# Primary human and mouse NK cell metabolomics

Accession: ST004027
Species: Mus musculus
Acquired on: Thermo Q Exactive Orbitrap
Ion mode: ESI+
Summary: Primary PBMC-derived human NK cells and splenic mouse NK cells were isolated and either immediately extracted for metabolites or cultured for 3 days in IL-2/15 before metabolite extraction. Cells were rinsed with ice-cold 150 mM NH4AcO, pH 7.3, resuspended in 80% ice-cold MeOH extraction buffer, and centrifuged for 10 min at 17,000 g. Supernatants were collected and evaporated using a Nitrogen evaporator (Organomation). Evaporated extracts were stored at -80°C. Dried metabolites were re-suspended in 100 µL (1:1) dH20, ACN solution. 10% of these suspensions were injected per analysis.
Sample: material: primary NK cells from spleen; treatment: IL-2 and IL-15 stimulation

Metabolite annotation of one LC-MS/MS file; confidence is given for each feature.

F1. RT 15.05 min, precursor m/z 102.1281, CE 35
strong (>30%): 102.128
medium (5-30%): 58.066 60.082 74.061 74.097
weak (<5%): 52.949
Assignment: The ion is C6H16N+. Class: Organonitrogen compounds. (p = 1.00).
Peaks: m/z 58.066 C3H8N+ (C3H8 lost); m/z 60.082 C3H10N+ (C3H6 lost); m/z 74.097 C4H12N+ (C2H4 lost); m/z 102.128 C6H16N+ (precursor)

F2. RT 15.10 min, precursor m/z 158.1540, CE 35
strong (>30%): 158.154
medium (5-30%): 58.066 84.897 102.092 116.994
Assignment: The ion is C9H20NO+. (p = 0.98).
Possible structures for C9H19NO [M+H]+ (probability): 2,2,6,6-Tetramethyl-4-piperidinol, CC1(C)CC(O)CC(C)(C)N1: 0.28; 2-ethyl-4,4,6-trimethyl-1,3-oxazinane, CCC1NC(C)(C)CC(C)O1: 0.03; not listed: 0.69
Peaks: m/z 58.066 C3H8N+ (C6H12O lost); m/z 102.092 C5H12NO+ (C4H8 lost); m/z 158.154 C9H20NO+ (precursor)

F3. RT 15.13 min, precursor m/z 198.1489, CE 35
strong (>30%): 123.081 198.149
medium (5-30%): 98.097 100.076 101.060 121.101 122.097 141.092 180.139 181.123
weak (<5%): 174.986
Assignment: The ion is C11H20NO2+. (p = 1.00).
Peaks: m/z 98.097 C6H12N+ (C5H8O2 lost); m/z 100.076 C5H10NO+ (C6H10O lost); m/z 101.060 C5H9O2+ (C6H11N lost); m/z 121.101 C9H13+ (C2H7NO2 lost); m/z 122.097 C8H12N+ (C3H8O2 lost); m/z 123.081 C8H11O+ (C3H9NO lost); m/z 141.092 C8H13O2+ (C3H7N lost); m/z 180.139 C11H18NO+ (H2O lost); m/z 181.123 C11H17O2+ (NH3 lost); m/z 198.149 C11H20NO2+ (precursor)

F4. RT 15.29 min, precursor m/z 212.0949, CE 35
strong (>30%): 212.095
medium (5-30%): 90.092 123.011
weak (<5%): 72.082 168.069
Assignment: The ion is C7H18NO4S+. Class: Organic sulfonic acids and derivatives. (p = 1.00).
Possible structures for C7H17NO4S [M+H]+ (probability): C[N+](C)(CCO)CCCS(=O)(=O)[O-]: 0.30; not listed: 0.70
Peaks: m/z 72.082 C4H10N+ (C3H8O4S lost); m/z 90.092 C4H12NO+ (C3H6O3S lost); m/z 123.011 C3H7O3S+ (C4H11NO lost); m/z 168.069 C5H14NO3S+ (C2H4O lost); m/z 212.095 C7H18NO4S+ (precursor)

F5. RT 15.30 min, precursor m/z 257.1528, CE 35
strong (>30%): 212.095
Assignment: Unassigned.

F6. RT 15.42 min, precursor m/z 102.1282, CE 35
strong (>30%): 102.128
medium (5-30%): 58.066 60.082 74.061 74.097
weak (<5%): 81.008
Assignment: The ion is C6H16N+. Class: Organonitrogen compounds. (p = 0.97).
Peaks: m/z 58.066 C3H8N+ (C3H8 lost); m/z 60.082 C3H10N+ (C3H6 lost); m/z 74.097 C4H12N+ (C2H4 lost); m/z 102.128 C6H16N+ (precursor)

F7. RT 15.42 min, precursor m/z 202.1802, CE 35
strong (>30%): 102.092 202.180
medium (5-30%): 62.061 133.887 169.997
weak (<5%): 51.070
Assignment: The ion is C11H24NO2+. (p = 0.99).
Peaks: m/z 62.061 C2H8NO+ (C9H16O lost); m/z 102.092 C5H12NO+ (C6H12O lost); m/z 202.180 C11H24NO2+ (precursor)

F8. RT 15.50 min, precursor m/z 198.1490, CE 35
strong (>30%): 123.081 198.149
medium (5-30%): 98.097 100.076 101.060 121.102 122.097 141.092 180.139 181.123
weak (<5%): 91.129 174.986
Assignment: The ion is C11H20NO2+. (p = 1.00).
Peaks: m/z 98.097 C6H12N+ (C5H8O2 lost); m/z 100.076 C5H10NO+ (C6H10O lost); m/z 101.060 C5H9O2+ (C6H11N lost); m/z 121.102 C9H13+ (C2H7NO2 lost); m/z 122.097 C8H12N+ (C3H8O2 lost); m/z 123.081 C8H11O+ (C3H9NO lost); m/z 141.092 C8H13O2+ (C3H7N lost); m/z 180.139 C11H18NO+ (H2O lost); m/z 181.123 C11H17O2+ (NH3 lost); m/z 198.149 C11H20NO2+ (precursor)

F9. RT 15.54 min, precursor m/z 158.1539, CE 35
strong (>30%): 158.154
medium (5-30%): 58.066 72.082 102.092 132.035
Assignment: The ion is C9H20NO+. (p = 0.98).
Possible structures for C9H19NO [M+H]+ (probability): 2,2,6,6-Tetramethyl-4-piperidinol, CC1(C)CC(O)CC(C)(C)N1: 0.09; CC1C(O)CCC(C)(C)N1C (in silico): 0.03; not listed: 0.88
Peaks: m/z 58.066 C3H8N+ (C6H12O lost); m/z 72.082 C4H10N+ (C5H10O lost); m/z 102.092 C5H12NO+ (C4H8 lost); m/z 158.154 C9H20NO+ (precursor)

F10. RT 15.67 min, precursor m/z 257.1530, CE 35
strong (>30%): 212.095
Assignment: Unknown.

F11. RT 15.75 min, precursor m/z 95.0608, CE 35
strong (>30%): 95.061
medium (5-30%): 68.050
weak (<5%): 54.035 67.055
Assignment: The ion is C5H7N2+. (p = 1.00).
Peaks: m/z 54.035 C3H4N+ (C2H3N lost); m/z 68.050 C4H6N+ (HCN lost); m/z 95.061 C5H7N2+ (precursor)

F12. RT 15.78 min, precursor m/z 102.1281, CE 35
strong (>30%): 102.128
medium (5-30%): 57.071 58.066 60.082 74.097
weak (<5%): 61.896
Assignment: The ion is C6H16N+. Class: Organonitrogen compounds. (p = 1.00).
Peaks: m/z 57.071 C4H9+ (C2H7N lost); m/z 58.066 C3H8N+ (C3H8 lost); m/z 60.082 C3H10N+ (C3H6 lost); m/z 74.097 C4H12N+ (C2H4 lost); m/z 102.128 C6H16N+ (precursor)

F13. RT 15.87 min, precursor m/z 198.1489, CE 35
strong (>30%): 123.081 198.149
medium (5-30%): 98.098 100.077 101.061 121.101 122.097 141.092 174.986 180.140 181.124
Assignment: The ion is C11H20NO2+. (p = 1.00).
Peaks: m/z 98.098 C6H12N+ (C5H8O2 lost); m/z 100.077 C5H10NO+ (C6H10O lost); m/z 101.061 C5H9O2+ (C6H11N lost); m/z 121.101 C9H13+ (C2H7NO2 lost); m/z 122.097 C8H12N+ (C3H8O2 lost); m/z 123.081 C8H11O+ (C3H9NO lost); m/z 141.092 C8H13O2+ (C3H7N lost); m/z 180.140 C11H18NO+ (H2O lost); m/z 181.124 C11H17O2+ (NH3 lost); m/z 198.149 C11H20NO2+ (precursor)

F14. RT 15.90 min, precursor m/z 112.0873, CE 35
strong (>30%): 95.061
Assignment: [M+H]+ of C5H9N3: Histamine, NCCc1c[nH]cn1, or an isomer much like it. Class: Organonitrogen compounds. (p = 0.93).
Possible structures for C5H9N3 [M+H]+ (probability): Histamine, NCCc1c[nH]cn1: 0.48; not listed: 0.52
Peaks: m/z 95.061 C5H7N2+ (NH3 lost)

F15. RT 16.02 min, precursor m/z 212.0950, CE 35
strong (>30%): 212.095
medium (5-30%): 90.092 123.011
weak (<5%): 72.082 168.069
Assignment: The ion is C7H18NO4S+. Class: Organic sulfonic acids and derivatives. (p = 1.00).
Possible structures for C7H17NO4S [M+H]+ (probability): C[N+](C)(CCO)CCCS(=O)(=O)[O-]: 0.30; not listed: 0.70
Peaks: m/z 72.082 C4H10N+ (C3H8O4S lost); m/z 90.092 C4H12NO+ (C3H6O3S lost); m/z 123.011 C3H7O3S+ (C4H11NO lost); m/z 168.069 C5H14NO3S+ (C2H4O lost); m/z 212.095 C7H18NO4S+ (precursor)

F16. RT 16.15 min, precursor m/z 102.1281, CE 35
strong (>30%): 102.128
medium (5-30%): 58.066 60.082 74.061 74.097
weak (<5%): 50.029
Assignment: The ion is C6H16N+. Class: Organonitrogen compounds. (p = 1.00).
Peaks: m/z 58.066 C3H8N+ (C3H8 lost); m/z 60.082 C3H10N+ (C3H6 lost); m/z 74.097 C4H12N+ (C2H4 lost); m/z 102.128 C6H16N+ (precursor)

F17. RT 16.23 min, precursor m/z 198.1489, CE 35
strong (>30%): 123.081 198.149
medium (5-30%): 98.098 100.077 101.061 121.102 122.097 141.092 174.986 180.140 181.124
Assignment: The ion is C11H20NO2+. (p = 1.00).
Peaks: m/z 98.098 C6H12N+ (C5H8O2 lost); m/z 100.077 C5H10NO+ (C6H10O lost); m/z 101.061 C5H9O2+ (C6H11N lost); m/z 121.102 C9H13+ (C2H7NO2 lost); m/z 122.097 C8H12N+ (C3H8O2 lost); m/z 123.081 C8H11O+ (C3H9NO lost); m/z 141.092 C8H13O2+ (C3H7N lost); m/z 180.140 C11H18NO+ (H2O lost); m/z 181.124 C11H17O2+ (NH3 lost); m/z 198.149 C11H20NO2+ (precursor)

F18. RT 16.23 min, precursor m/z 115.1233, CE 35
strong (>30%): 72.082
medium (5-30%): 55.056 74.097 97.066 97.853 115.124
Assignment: The ion is C6H15N2+. (p = 0.98).
Peaks: m/z 55.056 C4H7+ (C2H8N2 lost); m/z 72.082 C4H10N+ (C2H5N lost); m/z 74.097 C4H12N+ (C2H3N lost); m/z 115.124 C6H15N2+ (precursor)
